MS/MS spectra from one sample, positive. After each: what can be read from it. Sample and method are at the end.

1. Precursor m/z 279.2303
(95.0855;999) C7H11+
(279.2317;825) C18H31O2+ (precursor)
(81.0700;816) C6H9+
(109.1012;604) C8H13+
(93.0699;392) C7H9+
(121.1011;387) C9H13+
(107.0856;364) C8H11+
(133.1011;305) C10H13+
(261.1858;282)
(261.2209;274) C18H29O+
Call: Composition C18H31O2+; not identified further. Class: Fatty Acyls. Observed at 11.0 min.

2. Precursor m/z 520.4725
(219.1745;999) C15H23O+
(302.3047;265) C18H40NO2+
(284.2943;160) C18H38NO+
(203.1431;43) C14H19O+
Call: C33H62NO3+; most likely C33H61NO3 as [M+H]+. No structure assigned. Class: Benzene and substituted derivatives. Observed at 11.1 min.

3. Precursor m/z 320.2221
(267.1741;999) C19H23O+
(189.0910;413) C12H13O2+
(285.1845;389) C19H25O2+
(279.0810;266)
(225.1280;245) C16H17O+
(225.1634;230) C17H21+
(303.1950;202) C19H27O3+
(207.1169;188) C16H15+
(183.1169;141)
(249.1636;127) C19H21+
Call: C19H30NO3+; most likely C19H26O3 as [M+NH4]+. No structure assigned. Observed at 11.1 min.

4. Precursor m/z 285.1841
(85.0649;999) C5H9O+
(225.1276;537) C16H17O+
(155.0855;155) C12H11+
(267.1740;141) C19H23O+
(207.1169;116) C16H15+
(285.1844;113) C19H25O2+ (precursor)
(197.1325;59) C15H17+
(183.1169;40)
(243.1379;34)
(181.1011;34)
Call: Composition C19H25O2+; not identified further. Observed at 11.1 min.

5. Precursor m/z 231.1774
(231.1777;999) C13H27OS+ (precursor)
(83.0856;126) C6H11+
(97.1013;113) C7H13+
(77.0057;84) C2H5OS+
(91.0213;82) C3H7OS+
(105.0369;74) C4H9OS+
(111.1169;72) C8H15+
(109.1011;46) C8H13+
(133.0685;46) C6H13OS+
(85.1013;41) C6H13+
Call: C13H27OS+; most likely C13H26OS as [M+H]+. No structure assigned. Observed at 11.1 min.

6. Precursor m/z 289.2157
(85.0649;999) C5H9O+
(271.2053;736) C19H27O+
(109.1012;216) C8H13+
(187.1118;193) C13H15O+
(289.2155;139) C19H29O2+ (precursor)
(215.1433;121) C15H19O+
(253.1951;62) C19H25+
(163.1117;56) C11H15O+
(161.0961;39)
(272.1590;32)
Call: Composition C19H29O2+; not identified further. Observed at 11.1 min.

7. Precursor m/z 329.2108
(269.1897;999) C19H25O+
(213.1638;867) C16H21+
(329.2094;845) C21H29O3+ (precursor)
(241.1951;769) C18H25+
(271.1691;433) C18H23O2+
(273.1847;324) C18H25O2+
(211.1482;265) C16H19+
(251.1793;218) C19H23+
(159.1170;194) C12H15+
(187.1118;189) C13H15O+
Call: Composition C21H29O3+; not identified further. Observed at 11.1 min.

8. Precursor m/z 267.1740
(225.1275;999) C16H17O+
(155.0855;650) C12H11+
(207.1169;343) C16H15+
(267.1759;316) C19H23O+ (precursor)
(197.1325;206) C15H17+
(181.1012;104) C14H13+
(192.0932;97)
(250.0599;75)
(183.1168;72) C14H15+
(167.0856;42) C13H11+
Call: Composition C19H23O+; not identified further. Observed at 11.1 min.

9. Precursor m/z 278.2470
(81.0700;999) C6H9+
(95.0855;957) C7H11+
(261.2210;720) C18H29O+
(109.1012;508) C8H13+
(243.2106;425) C18H27+
(121.1012;356) C9H13+
(93.0699;347) C7H9+
(107.0856;332) C8H11+
(123.1168;331) C9H15+
(149.1326;276) C11H17+
Call: Composition C18H32NO+; not identified further. Observed at 11.1 min.

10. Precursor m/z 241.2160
(83.0857;999) C6H11+
(205.1953;875) C15H25+
(135.1168;870)
(121.1012;787) C9H13+
(149.1326;775)
(95.0855;745) C7H11+
(81.0700;706) C6H9+
(97.1012;676) C7H13+
(109.1012;666) C8H13+
(107.0855;613) C8H11+
Call: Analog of Lactobacillic acid (CCCCCCC1CC1CCCCCCCCCC(=O)O); mass difference -56.0626, -C4H8. Ion C15H29O2+, neutral C15H28O2. Observed at 11.2 min.

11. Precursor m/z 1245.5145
(281.0993;999) C12H18NaO6+
(195.0628;592) C8H12NaO4+
(367.1368;444)
(453.1731;237)
(1245.5144;188) C56H86NaO29+ (precursor)
(539.2106;143)
(299.1093;86) C12H20NaO7+
(213.0738;71) C8H14NaO5+
(625.2455;69)
(385.1488;59)
Call: C56H86NaO29+; most likely C56H86O29 as [M+Na]+. No structure assigned. Observed at 11.2 min.
Possible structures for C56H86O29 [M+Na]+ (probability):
- 0.22 CC(O)CC(=O)OC(C)CC(=O)OC(C)CC(=O)OC(C)CC(=O)OC(C)CC(=O)OC(C)CC(=O)OC(C)CC(=O)OC(C)CC(=O)OC(C)CC(=O)OC(C)CC(=O)OC(C)CC(=O)OC(C)CC(=O)OC(C)CC(=O)OC(C)CC(=O)O (in silico)
- 0.78 none of these

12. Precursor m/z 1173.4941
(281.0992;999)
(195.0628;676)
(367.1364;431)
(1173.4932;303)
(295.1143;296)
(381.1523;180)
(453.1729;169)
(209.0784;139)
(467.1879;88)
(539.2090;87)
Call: No annotation. Observed at 11.2 min.

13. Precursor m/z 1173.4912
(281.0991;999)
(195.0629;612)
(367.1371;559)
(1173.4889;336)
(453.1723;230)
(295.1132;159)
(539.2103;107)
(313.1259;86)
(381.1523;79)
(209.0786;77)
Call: No annotation. Observed at 11.2 min.

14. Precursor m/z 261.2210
(261.2209;999) C18H29O+ (precursor)
(243.2106;765) C18H27+
(203.1794;315) C15H23+
(187.1481;290) C14H19+
(177.1637;281) C13H21+
(95.0855;267) C7H11+
(173.1325;236) C13H17+
(109.1012;186) C8H13+
(107.0855;173) C8H11+
(85.0648;170) C5H9O+
Call: Composition C18H29O+; not identified further. Observed at 11.2 min.

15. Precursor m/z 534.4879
(219.1744;999) C15H23O+
(316.3207;277) C19H42NO2+
(298.3098;158) C19H40NO+
(203.1431;41) C14H19O+
Call: C34H64NO3+; most likely C34H63NO3 as [M+H]+. No structure assigned. Class: Benzene and substituted derivatives. Observed at 11.2 min.
Possible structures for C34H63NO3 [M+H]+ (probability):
- 0.19 CCCCCCCCCCCCCCCCC(O)C(CO)NCc1cc(C(C)(C)C)c(O)c(C(C)(C)C)c1 (in silico)
- 0.81 none of these

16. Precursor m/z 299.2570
(81.0700;999) C6H9+
(95.0855;949) C7H11+
(83.0857;640) C6H11+
(97.1012;622) C7H13+
(109.1012;593) C8H13+
(123.1168;396) C9H15+
(245.2262;386) C18H29+
(155.1431;354) C10H19O+
(141.1274;340) C9H17O+
(253.1950;338)
Call: Composition C18H35O3+; not identified further. Observed at 11.2 min.

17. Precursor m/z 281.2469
(95.0855;999) C7H11+
(81.0700;918) C6H9+
(83.0856;693) C6H11+
(97.1012;653) C7H13+
(109.1012;625) C8H13+
(123.1168;341) C9H15+
(133.1011;326) C10H13+
(147.1169;311) C11H15+
(245.2262;280) C18H29+
(107.0855;277) C8H11+
Call: Composition C18H33O2+; not identified further. Class: Fatty Acyls. Observed at 11.3 min.

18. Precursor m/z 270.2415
(95.0855;999) C7H11+
(81.0700;960) C6H9+
(109.1012;758) C8H13+
(217.1952;635) C16H25+
(235.2057;540) C16H27O+
(123.1169;490) C9H15+
(162.0996;483)
(270.2383;390)
(207.2109;358) C15H27+
(253.2161;346) C16H29O2+
Call: Composition C16H32NO2+; not identified further. Observed at 11.3 min.

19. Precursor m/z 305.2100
(269.1898;999) C19H25O+
(287.2003;640) C19H27O2+
(305.2097;357) C19H29O3+ (precursor)
(213.1275;211)
(241.1950;197) C18H25+
(193.1223;153)
(245.1899;151)
(185.0962;128)
(259.2053;122)
(109.1012;78) C8H13+
Call: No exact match. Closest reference: aphidicolin, CC1(CO)C(O)CCC2(C)C1CCC1CC3CC12CCC3(O)CO ([M+H-H2O]+ 321.2424), shifted by -16.0313 (-CH4). Ion formula C19H29O3+. Treat the relationship as a lead only. Observed at 11.3 min.

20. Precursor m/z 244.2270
(226.2167;999) C14H28NO+
(191.1794;721) C14H23+
(209.1900;542) C14H25O+
(83.0857;507) C6H11+
(97.1012;465) C7H13+
(135.1167;436)
(95.0855;336) C7H11+
(111.1168;316) C8H15+
(121.1011;305) C9H13+
(109.1012;303) C8H13+
Call: Composition C14H30NO2+; not identified further. Observed at 11.3 min.

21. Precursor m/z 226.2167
(226.2167;999) C14H28NO+ (precursor)
(191.1794;503) C14H23+
(97.1012;334) C7H13+
(209.1901;317) C14H25O+
(135.1168;290)
(83.0856;290) C6H11+
(95.0855;234) C7H11+
(111.1168;213) C8H15+
(121.1012;191) C9H13+
(114.0913;187) C6H12NO+
Call: Composition C14H28NO+; not identified further. Class: Fatty Acyls. Observed at 11.3 min.

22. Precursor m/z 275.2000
(179.1430;999) C12H19O+
(275.1999;603) C18H27O2+ (precursor)
(135.0805;447) C9H11O+
(257.1897;342) C18H25O+
(151.0755;218) C9H11O2+
(217.1589;203) C15H21O+
(95.0855;201) C7H11+
(205.1590;185) C14H21O+
(109.1012;180) C8H13+
(257.1545;169)
Call: Composition C18H27O2+; not identified further. Observed at 11.3 min.
Possible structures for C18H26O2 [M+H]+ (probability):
- 0.26 CC(=O)C=CC=C(C)C=CC12OC1(C)CCCC2(C)C
- 0.74 none of these

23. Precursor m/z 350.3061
(333.2784;999) C22H37O2+
(95.0855;576) C7H11+
(81.0700;564) C6H9+
(121.1012;537) C9H13+
(135.1168;423) C10H15+
(93.0699;385) C7H9+
(107.0855;374) C8H11+
(109.1012;354) C8H13+
(315.2678;338) C22H35O+
(99.0804;277) C6H11O+
Call: Composition C22H40NO2+; not identified further. Observed at 11.3 min.

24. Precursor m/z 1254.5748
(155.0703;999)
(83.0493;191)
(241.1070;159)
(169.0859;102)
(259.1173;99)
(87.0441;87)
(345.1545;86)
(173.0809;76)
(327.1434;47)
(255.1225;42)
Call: No confident match or formula. Observed at 11.3 min.

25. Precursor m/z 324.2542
(289.2158;999) C19H29O2+
(271.2054;570) C19H27O+
(243.2105;462) C18H27+
(135.1167;446) C10H15+
(87.0442;395) C4H7O2+
(95.0856;332) C7H11+
(109.1011;284) C8H13+
(261.2211;248) C18H29O+
(173.1327;247) C13H17+
(81.0701;233) C6H9+
Call: C19H34NO3+; most likely C19H30O3 as [M+NH4]+. No structure assigned. Observed at 11.3 min.

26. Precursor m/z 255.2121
(255.2103;999) C19H27+ (precursor)
(95.0855;409) C7H11+
(159.1168;403) C12H15+
(109.1011;364) C8H13+
(173.1325;328) C13H17+
(121.1011;261) C9H13+
(123.1167;255) C9H15+
(81.0700;246) C6H9+
(205.1950;239) C15H25+
(135.1167;234) C10H15+
Call: Composition C19H27+; not identified further. Observed at 11.4 min.

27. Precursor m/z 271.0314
(156.0113;999) C6H6NO2S+ from *S(=O)(=O)c1ccc(N)cc1
(108.0443;340) C6H6NO+
(271.0315;177) C9H11N4O2S2+ (precursor)
(92.0494;154) C6H6N+ from *c1ccc(N)cc1
(254.1122;129)
(116.0276;91) C3H6N3S+
(225.0733;69)
(110.0600;35) C6H8NO+
(239.0887;26)
Call: sulfamethizole, C9H10N4O2S2, [M+H]+, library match (level 2). SMILES c1cc(N)ccc1S(=O)(=O)Nc1nnc(C)s1 Isomers are not excluded. (Benzene and substituted derivatives). Observed at 11.4 min.

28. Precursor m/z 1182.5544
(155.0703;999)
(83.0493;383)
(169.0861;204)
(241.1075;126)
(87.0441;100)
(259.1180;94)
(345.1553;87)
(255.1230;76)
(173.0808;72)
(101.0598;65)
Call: Not annotated. Observed at 11.4 min.

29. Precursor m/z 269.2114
(155.1067;999) C9H15O2+
(252.0974;268)
(141.1274;197) C9H17O+
(223.2057;160) C15H27O+
(81.0701;131) C6H9+
(251.2007;104) C16H27O2+
(125.0961;100) C8H13O+
(95.0855;99) C7H11+
(113.0961;81) C7H13O+
(121.1012;72) C9H13+
Call: Composition C16H29O3+; not identified further. Observed at 11.4 min.

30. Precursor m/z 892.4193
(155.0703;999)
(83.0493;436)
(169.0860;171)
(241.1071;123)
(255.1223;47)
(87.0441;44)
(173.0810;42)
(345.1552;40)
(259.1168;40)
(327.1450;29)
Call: Not annotated. Observed at 11.4 min.
